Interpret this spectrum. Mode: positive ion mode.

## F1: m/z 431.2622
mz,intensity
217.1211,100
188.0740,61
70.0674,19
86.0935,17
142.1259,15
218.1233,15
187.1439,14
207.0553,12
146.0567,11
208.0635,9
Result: The ion is C18H35N6O6+. This ion alone may not settle the call. Elutes at 108 s.
Annotated peaks: 146.0567: C4H8N3O3+; 187.1439: C9H19N2O2+; 207.0553: C13H7N2O+

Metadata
Organism: Pseudomonas aeruginosa
Mass spectrometer: microTOF LC
Genotype: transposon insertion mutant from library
Extract: ethyl acetate/methanol
Strain: PA14
Study: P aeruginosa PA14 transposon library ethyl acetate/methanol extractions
Keywords: proteomics
